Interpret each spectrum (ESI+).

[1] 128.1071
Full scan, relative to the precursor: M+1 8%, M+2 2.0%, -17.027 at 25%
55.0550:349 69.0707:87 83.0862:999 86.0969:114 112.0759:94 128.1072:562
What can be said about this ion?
Ion formula C7H14NO+; adduct and structure open. (p = 1.00). It comes off at 9.3 min. Energy setting: 30.
Assigned peaks: 128.1072 C7H14NO+ (precursor); 112.0759 C6H10NO+ (CH4 lost); 86.0969 C5H12N+ (C2H2O lost); 83.0862 C6H11+ (CH3NO lost); 69.0707 C5H9+ (C2H5NO lost); 55.0550 C4H7+ (C3H7NO lost)

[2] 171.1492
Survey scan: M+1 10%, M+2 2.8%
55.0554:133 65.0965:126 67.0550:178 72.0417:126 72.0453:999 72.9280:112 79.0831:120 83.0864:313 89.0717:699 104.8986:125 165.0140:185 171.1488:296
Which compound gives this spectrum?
Ion formula C9H19N2O+; adduct and structure open. (p = 0.95). It comes off at 9.3 min. Energy setting: 30.
Assigned peaks: 171.1488 C9H19N2O+ (precursor); 89.0717 C3H9N2O+ (C6H10 lost); 83.0864 C6H11+ (C3H8N2O lost); 72.0453 C3H6NO+ (C6H13N lost); 67.0550 C5H7+; 55.0554 C4H7+

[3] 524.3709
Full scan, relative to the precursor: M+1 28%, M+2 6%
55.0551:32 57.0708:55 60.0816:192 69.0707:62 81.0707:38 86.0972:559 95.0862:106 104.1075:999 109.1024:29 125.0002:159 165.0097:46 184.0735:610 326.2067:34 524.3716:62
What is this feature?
Lipid: LPC 18:0 (C26H54NO7P, [M+H]+). It comes off at 9.3 min. Energy setting: 30.
Assigned peaks: 524.3716 C26H55NO7P+ (precursor); 184.0735 C5H15NO4P+; 125.0002 C2H6O4P+; 104.1075 C5H14NO+; 95.0862 C7H11+; 86.0972 C5H12N+; 69.0707 C5H9+; 60.0816 C3H10N+; 57.0708 C4H9+

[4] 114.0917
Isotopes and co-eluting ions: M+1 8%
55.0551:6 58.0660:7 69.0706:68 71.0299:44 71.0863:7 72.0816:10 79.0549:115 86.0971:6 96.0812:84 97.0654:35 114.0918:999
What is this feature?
Ion formula C6H12NO+; adduct and structure open. (p = 1.00). It comes off at 9.3 min. Energy setting: 30.
Assigned peaks: 114.0918 C6H12NO+ (precursor); 97.0654 C6H9O+ (NH3 lost); 96.0812 C6H10N+ (H2O lost); 86.0971 C5H12N+ (CO lost); 79.0549 C6H7+ (H2O + NH3 lost); 72.0816 C4H10N+ (C2H2O lost); 71.0863 C5H11+ (HNCO lost); 69.0706 C5H9+ (CH3NO lost); 58.0660 C3H8N+ (C3H4O lost); 55.0551 C4H7+ (C2H5NO lost)

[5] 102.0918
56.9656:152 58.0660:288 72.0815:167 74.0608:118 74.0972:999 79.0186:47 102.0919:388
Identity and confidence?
Ion formula C5H12NO+; adduct and structure open. (p = 0.94). It comes off at 9.4 min. Energy setting: 30.
Assigned peaks: 102.0919 C5H12NO+ (precursor); 74.0972 C4H12N+ (CO lost); 74.0608 C3H8NO+ (C2H4 lost); 72.0815 C4H10N+ (CH2O lost); 58.0660 C3H8N+ (C2H4O lost)

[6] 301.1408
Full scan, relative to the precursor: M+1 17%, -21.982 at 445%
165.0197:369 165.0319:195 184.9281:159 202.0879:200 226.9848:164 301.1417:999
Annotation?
Ion formula C16H22NaO4+; adduct and structure open. (p = 0.92). It comes off at 9.4 min. Energy setting: 30.
Possible structures for C16H22O4 [M+Na]+ (probability): 0.12 Dibutyl phthalate, CCCCOC(=O)c1ccccc1C(=O)OCCCC; 0.88 not listed
Assigned peaks: 301.1417 C16H22NaO4+ (precursor); 165.0197 C8H5O4+

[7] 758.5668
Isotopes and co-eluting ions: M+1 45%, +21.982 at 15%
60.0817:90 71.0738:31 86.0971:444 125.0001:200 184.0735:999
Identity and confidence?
[M+H]+ of PC 34:2, C42H80NO8P (rule-based lipid annotation). It comes off at 9.4 min. Energy setting: 30.
Assigned peaks: 184.0735 C5H15NO4P+; 125.0001 C2H6O4P+; 86.0971 C5H12N+; 60.0817 C3H10N+

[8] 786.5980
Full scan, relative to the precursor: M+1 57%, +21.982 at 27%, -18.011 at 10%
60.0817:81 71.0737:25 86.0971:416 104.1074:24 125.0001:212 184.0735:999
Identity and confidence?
Lipid: PC 36:2 (C44H84NO8P, [M+H]+). Only the total of carbons and double bonds is known. It comes off at 9.4 min. Energy setting: 30.
Assigned peaks: 184.0735 C5H15NO4P+; 125.0001 C2H6O4P+; 86.0971 C5H12N+; 60.0817 C3H10N+

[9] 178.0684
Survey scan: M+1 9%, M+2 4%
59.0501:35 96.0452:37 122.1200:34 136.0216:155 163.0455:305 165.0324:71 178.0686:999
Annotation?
Ion formula C10H12NS+; adduct and structure open. (p = 0.99). It comes off at 9.4 min. Energy setting: 30.
Assigned peaks: 178.0686 C10H12NS+ (precursor); 163.0455 C9H9NS+•; 136.0216 C7H6NS+ (C3H6 lost)

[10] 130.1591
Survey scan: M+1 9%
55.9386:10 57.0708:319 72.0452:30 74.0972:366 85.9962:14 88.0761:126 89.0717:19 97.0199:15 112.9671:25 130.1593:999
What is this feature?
Ion formula C8H20N+; adduct and structure open. Likely class: Organonitrogen compounds. (p = 0.99). It comes off at 9.4 min. Energy setting: 30.
Assigned peaks: 130.1593 C8H20N+ (precursor); 74.0972 C4H12N+ (C4H8 lost); 57.0708 C4H9+ (C4H11N lost)

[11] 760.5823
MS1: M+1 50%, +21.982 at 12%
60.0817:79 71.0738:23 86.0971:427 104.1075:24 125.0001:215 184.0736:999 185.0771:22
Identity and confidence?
phosphatidylcholine; PC 34:1; C42H82NO8P; [M+H]+. It comes off at 9.4 min. Energy setting: 30.
Assigned peaks: 184.0736 C5H15NO4P+; 125.0001 C2H6O4P+; 86.0971 C5H12N+; 60.0817 C3H10N+

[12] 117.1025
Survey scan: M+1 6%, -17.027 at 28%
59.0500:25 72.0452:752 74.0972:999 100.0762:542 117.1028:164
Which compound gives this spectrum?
Ion formula C5H13N2O+; adduct and structure open. Likely class: Organic carbonic acids and derivatives. (p = 1.00). It comes off at 9.4 min. Energy setting: 30.
Assigned peaks: 117.1028 C5H13N2O+ (precursor); 100.0762 C5H10NO+ (NH3 lost); 74.0972 C4H12N+ (HNCO lost); 72.0452 C3H6NO+ (C2H7N lost)

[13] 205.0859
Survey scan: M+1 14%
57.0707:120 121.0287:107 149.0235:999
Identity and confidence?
Ion formula C12H13O3+; adduct and structure open. (p = 1.00). It comes off at 9.4 min. Energy setting: 30.
Assigned peaks: 149.0235 C8H5O3+ (C4H8 lost); 121.0287 C7H5O2+ (C5H8O lost); 57.0707 C4H9+

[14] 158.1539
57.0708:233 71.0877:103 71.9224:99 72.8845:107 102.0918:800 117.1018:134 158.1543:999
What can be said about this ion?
Likely formula C9H19NO ([M+H]+, ion C9H20NO+). (p = 0.92). It comes off at 9.4 min. Energy setting: 30.
Assigned peaks: 158.1543 C9H20NO+ (precursor); 102.0918 C5H12NO+ (C4H8 lost); 57.0708 C4H9+

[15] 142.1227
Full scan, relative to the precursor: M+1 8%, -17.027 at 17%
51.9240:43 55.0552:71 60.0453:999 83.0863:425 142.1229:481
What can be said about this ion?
Likely formula C8H15NO ([M+H]+, ion C8H16NO+). (p = 0.91). It comes off at 9.4 min. Energy setting: 30.
Possible structures for C8H15NO [M+H]+ (probability): 0.47 N-Cyclohexylacetamide, CC(=O)NC1CCCCC1; 0.53 not listed
Assigned peaks: 142.1229 C8H16NO+ (precursor); 83.0863 C6H11+ (C2H5NO lost); 60.0453 C2H6NO+ (C6H10 lost); 55.0552 C4H7+ (C4H9NO lost)

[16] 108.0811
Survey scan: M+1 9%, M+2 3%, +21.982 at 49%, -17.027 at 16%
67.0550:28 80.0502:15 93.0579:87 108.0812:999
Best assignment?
Ion formula C7H10N+; adduct and structure open. (p = 0.91). It comes off at 9.4 min. Energy setting: 30.
Assigned peaks: 108.0812 C7H10N+ (precursor); 93.0579 C6H7N+•; 80.0502 C5H6N+ (C2H4 lost); 67.0550 C5H7+ (C2H3N lost)

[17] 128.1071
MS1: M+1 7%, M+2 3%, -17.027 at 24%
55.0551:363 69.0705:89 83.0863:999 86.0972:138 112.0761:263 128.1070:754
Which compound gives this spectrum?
Ion formula C7H14NO+; adduct and structure open. (p = 1.00). It comes off at 9.5 min. Energy setting: 30.
Assigned peaks: 128.1070 C7H14NO+ (precursor); 112.0761 C6H10NO+ (CH4 lost); 86.0972 C5H12N+ (C2H2O lost); 83.0863 C6H11+ (CH3NO lost); 69.0705 C5H9+ (C2H5NO lost); 55.0551 C4H7+ (C3H7NO lost)

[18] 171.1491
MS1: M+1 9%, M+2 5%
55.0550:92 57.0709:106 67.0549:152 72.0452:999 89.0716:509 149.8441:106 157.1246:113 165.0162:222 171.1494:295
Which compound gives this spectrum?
Likely formula C9H18N2O ([M+H]+, ion C9H19N2O+). (p = 0.95). It comes off at 9.5 min. Energy setting: 30.
Possible structures for C9H18N2O [M+H]+ (probability): 0.28 3-Cyclohexyl-1,1-dimethylurea, CN(C)C(=O)NC1CCCCC1; 0.04 N,N,4,4,6-pentamethyl-5,6-dihydro-1,3-oxazin-2-amine, CC1CC(C)(C)N=C(N(C)C)O1; 0.68 not listed
Assigned peaks: 171.1494 C9H19N2O+ (precursor); 89.0716 C3H9N2O+ (C6H10 lost); 72.0452 C3H6NO+ (C6H13N lost); 67.0549 C5H7+; 57.0709 C4H9+; 55.0550 C4H7+

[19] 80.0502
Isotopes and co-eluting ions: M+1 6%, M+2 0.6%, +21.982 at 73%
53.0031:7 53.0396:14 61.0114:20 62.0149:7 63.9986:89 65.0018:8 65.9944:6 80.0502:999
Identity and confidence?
No annotation. It comes off at 9.5 min. Energy setting: 30.

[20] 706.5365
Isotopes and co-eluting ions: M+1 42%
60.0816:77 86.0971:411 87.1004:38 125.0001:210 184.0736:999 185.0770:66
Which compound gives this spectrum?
Lipid: PC 30:0 (C38H76NO8P, [M+H]+). It comes off at 9.5 min. Energy setting: 30.
Assigned peaks: 184.0736 C5H15NO4P+; 125.0001 C2H6O4P+; 86.0971 C5H12N+; 60.0816 C3H10N+

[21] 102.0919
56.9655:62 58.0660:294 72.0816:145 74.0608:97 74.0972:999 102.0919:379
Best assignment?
Ion formula C5H12NO+; adduct and structure open. May be an in-source fragment. (p = 0.94). It comes off at 9.5 min. Energy setting: 30.
Assigned peaks: 102.0919 C5H12NO+ (precursor); 74.0972 C4H12N+ (CO lost); 74.0608 C3H8NO+ (C2H4 lost); 72.0816 C4H10N+ (CH2O lost); 58.0660 C3H8N+ (C2H4O lost)

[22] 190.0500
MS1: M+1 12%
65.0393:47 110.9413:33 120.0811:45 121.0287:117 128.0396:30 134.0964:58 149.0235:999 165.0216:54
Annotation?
Ion formula C10H8NO3+; adduct and structure open. (p = 0.99). It comes off at 9.5 min. Energy setting: 30.
Assigned peaks: 149.0235 C8H5O3+ (C2H3N lost); 121.0287 C7H5O2+ (C3H3NO lost); 65.0393 C5H5+

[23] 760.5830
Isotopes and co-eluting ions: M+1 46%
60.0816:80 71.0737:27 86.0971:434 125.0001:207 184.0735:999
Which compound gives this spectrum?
PC 34:1, C42H82NO8P, [M+H]+; phosphatidylcholine by its class-specific fragments. Sum composition; the individual chains are not resolved. It comes off at 9.5 min. Energy setting: 30.
Assigned peaks: 184.0735 C5H15NO4P+; 125.0001 C2H6O4P+; 86.0971 C5H12N+; 60.0816 C3H10N+

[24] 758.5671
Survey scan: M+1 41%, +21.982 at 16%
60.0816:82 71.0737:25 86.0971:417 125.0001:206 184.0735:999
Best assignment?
Level 3: PC 34:2 | C42H80NO8P | [M+H]+. It comes off at 9.5 min. Energy setting: 30.
Assigned peaks: 184.0735 C5H15NO4P+; 125.0001 C2H6O4P+; 86.0971 C5H12N+; 60.0816 C3H10N+

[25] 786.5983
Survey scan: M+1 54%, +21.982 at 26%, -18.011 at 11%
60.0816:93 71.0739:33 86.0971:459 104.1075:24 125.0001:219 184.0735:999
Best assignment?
Lipid: PC 36:2 (C44H84NO8P, [M+H]+). Sum composition; the individual chains are not resolved. It comes off at 9.5 min. Energy setting: 30.
Assigned peaks: 184.0735 C5H15NO4P+; 125.0001 C2H6O4P+; 86.0971 C5H12N+; 60.0816 C3H10N+

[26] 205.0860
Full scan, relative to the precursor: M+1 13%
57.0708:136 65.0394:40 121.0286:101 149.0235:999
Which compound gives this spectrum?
Ion formula C12H13O3+; adduct and structure open. Likely class: Benzene and substituted derivatives. (p = 1.00). It comes off at 9.5 min. Energy setting: 30.
Assigned peaks: 149.0235 C8H5O3+ (C4H8 lost); 121.0286 C7H5O2+ (C5H8O lost); 65.0394 C5H5+; 57.0708 C4H9+

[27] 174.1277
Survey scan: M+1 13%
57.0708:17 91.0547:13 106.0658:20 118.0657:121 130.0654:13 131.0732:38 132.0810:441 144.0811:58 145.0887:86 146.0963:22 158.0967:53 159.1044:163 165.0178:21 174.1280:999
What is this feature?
Putatively 2,2,4-Trimethyl-1,2-dihydroquinoline (C12H15N, [M+H]+): C1(C)(C)C=C(C)c2ccccc2N1. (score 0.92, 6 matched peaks). It comes off at 9.5 min. Energy setting: 30.
Assigned peaks: 174.1280 C12H16N+ (precursor); 159.1044 C11H13N+•; 158.0967 C11H12N+ (CH4 lost); 145.0887 C10H11N+•; 144.0811 C10H10N+ (C2H6 lost); 132.0810 C9H10N+ (C3H6 lost); 118.0657 C8H8N+ (C4H8 lost)

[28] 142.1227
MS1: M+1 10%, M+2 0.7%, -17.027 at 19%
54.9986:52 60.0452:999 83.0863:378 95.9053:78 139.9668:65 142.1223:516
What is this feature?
Ion formula C8H16NO+; adduct and structure open. (p = 0.98). It comes off at 9.6 min. Energy setting: 30.
Possible structures for C8H15NO [M+H]+ (probability): 0.47 N-Cyclohexylacetamide, CC(=O)NC1CCCCC1; 0.53 not listed
Assigned peaks: 142.1223 C8H16NO+ (precursor); 83.0863 C6H11+ (C2H5NO lost); 60.0452 C2H6NO+ (C6H10 lost)

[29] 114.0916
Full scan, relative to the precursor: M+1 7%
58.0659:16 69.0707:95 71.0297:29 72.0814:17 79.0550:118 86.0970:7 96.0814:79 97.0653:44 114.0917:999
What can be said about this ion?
Ion formula C6H12NO+; adduct and structure open. (p = 1.00). It comes off at 9.6 min. Energy setting: 30.
Assigned peaks: 114.0917 C6H12NO+ (precursor); 97.0653 C6H9O+ (NH3 lost); 96.0814 C6H10N+ (H2O lost); 86.0970 C5H12N+ (CO lost); 79.0550 C6H7+ (H2O + NH3 lost); 72.0814 C4H10N+ (C2H2O lost); 69.0707 C5H9+ (CH3NO lost); 58.0659 C3H8N+ (C3H4O lost)

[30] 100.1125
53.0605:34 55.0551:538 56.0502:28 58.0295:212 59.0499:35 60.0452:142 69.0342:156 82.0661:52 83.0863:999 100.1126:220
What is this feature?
Level 2: Cyclohexylamine | C6H13N | [M+H]+ | NC1CCCCC1. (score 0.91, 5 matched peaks). It comes off at 9.6 min. Energy setting: 30.
Assigned peaks: 100.1126 C6H14N+ (precursor); 83.0863 C6H11+ (NH3 lost); 55.0551 C4H7+ (C2H7N lost)

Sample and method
Sample origin: Homo sapiens
Instrument: Thermo Q Exactive Orbitrap
Treatment: normoxia (control)
Material: cultured cells
Method: positive mode, reversed phase
Strain: 5637 bladder cancer cell line
Time: 24 h
Run details: sample source: 5637 cells
Data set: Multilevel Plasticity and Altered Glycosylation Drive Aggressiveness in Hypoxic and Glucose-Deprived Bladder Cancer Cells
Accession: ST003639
